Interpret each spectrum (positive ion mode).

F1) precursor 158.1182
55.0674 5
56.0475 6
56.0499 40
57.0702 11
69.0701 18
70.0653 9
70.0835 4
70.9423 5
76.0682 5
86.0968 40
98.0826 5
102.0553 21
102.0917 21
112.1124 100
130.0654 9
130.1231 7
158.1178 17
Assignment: Ion C8H16NO2+, likely [M+H]+ of C8H15NO2; structure open. Estimated probability 0.89. Retention 6.3 min.
Peak formulas, by exact mass: 56.0499 C3H6N+; 57.0702 C4H9+; 69.0701 C5H9+ (C3H7NO2 lost); 70.0653 C4H8N+ (C4H8O2 lost); 86.0968 C5H12N+ (C3H4O2 lost); 102.0553 C4H8NO2+ (C4H8 lost); 102.0917 C5H12NO+ (C3H4O lost); 112.1124 C7H14N+ (CH2O2 lost); 130.1231 C7H16NO+ (CO lost); 158.1178 C8H16NO2+ (precursor)

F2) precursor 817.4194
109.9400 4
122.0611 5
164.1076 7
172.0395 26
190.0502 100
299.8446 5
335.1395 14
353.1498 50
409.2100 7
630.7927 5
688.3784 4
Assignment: Not annotated. Retention 6.3 min.

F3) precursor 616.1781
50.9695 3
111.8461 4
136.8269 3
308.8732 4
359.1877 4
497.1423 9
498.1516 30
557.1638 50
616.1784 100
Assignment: No confident match or formula. Retention 6.2 min.

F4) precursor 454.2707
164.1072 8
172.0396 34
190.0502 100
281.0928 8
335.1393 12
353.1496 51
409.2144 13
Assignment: No annotation. Retention 6.3 min.

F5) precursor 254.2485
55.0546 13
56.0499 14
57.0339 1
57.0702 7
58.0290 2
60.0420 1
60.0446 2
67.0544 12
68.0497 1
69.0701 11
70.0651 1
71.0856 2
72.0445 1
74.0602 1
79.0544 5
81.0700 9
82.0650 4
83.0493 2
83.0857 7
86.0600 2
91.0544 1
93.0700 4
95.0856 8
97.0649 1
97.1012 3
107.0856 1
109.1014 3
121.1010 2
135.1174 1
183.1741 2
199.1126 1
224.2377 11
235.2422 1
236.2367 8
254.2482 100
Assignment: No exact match. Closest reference: SPB 18:1;O2 ([M+H-H2O]+ 282.2791), shifted by -28.0313 (-C2H4). Ion formula C16H32NO+. The link is tentative. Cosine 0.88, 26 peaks. Retention 6.2 min.
Peak formulas, by exact mass: 55.0546 C4H7+; 56.0499 C3H6N+; 57.0702 C4H9+; 58.0290 C2H4NO+; 60.0446 C2H6NO+; 67.0544 C5H7+; 68.0497 C4H6N+; 69.0701 C5H9+; 70.0651 C4H8N+; 71.0856 C5H11+; 72.0445 C3H6NO+; 79.0544 C6H7+; 81.0700 C6H9+; 82.0650 C5H8N+; 83.0493 C5H7O+; 83.0857 C6H11+; 86.0600 C4H8NO+; 91.0544 C7H7+; 93.0700 C7H9+; 95.0856 C7H11+; 97.1012 C7H13+; 107.0856 C8H11+; 109.1014 C8H13+; 121.1010 C9H13+; 224.2377 C15H30N+ (CH2O lost); 236.2367 C16H30N+ (H2O lost); 254.2482 C16H32NO+ (precursor)

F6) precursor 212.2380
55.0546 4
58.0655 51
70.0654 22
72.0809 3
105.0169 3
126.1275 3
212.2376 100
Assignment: Ion formula C14H30N+; adduct and structure open. Estimated probability 1.00. Retention 6.2 min.
Peak formulas, by exact mass: 55.0546 C4H7+; 58.0655 C3H8N+; 70.0654 C4H8N+; 72.0809 C4H10N+; 126.1275 C8H16N+ (C6H14 lost); 212.2376 C14H30N+ (precursor)

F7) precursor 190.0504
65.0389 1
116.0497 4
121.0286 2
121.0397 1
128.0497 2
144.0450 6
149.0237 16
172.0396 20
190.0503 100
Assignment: Ion formula C10H8NO3+; adduct and structure open. Estimated probability 1.00. Retention 6.3 min.
Peak formulas, by exact mass: 65.0389 C5H5+; 116.0497 C8H6N+ (C2H2O3 lost); 121.0286 C7H5O2+ (C3H3NO lost); 128.0497 C9H6N+ (CH2O3 lost); 144.0450 C9H6NO+ (CH2O2 lost); 149.0237 C8H5O3+ (C2H3N lost); 172.0396 C10H6NO2+ (H2O lost); 190.0503 C10H8NO3+ (precursor)

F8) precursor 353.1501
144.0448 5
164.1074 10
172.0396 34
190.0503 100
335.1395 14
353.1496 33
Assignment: Tentative composition C20H21N2O4+. Class: Benzene and substituted derivatives. Estimated probability 0.53. May be an in-source fragment of F2. Retention 6.3 min.
Peak formulas, by exact mass: 144.0448 C9H6NO+; 164.1074 C10H14NO+; 172.0396 C10H6NO2+; 190.0503 C10H8NO3+; 335.1395 C20H19N2O3+ (H2O lost); 353.1496 C20H21N2O4+ (precursor)

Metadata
Sample origin: Homo sapiens
Mass spectrometer: Q Exactive
This injection: clinical group: cystic fibrosis; treatment: before Trikafta
Dataset: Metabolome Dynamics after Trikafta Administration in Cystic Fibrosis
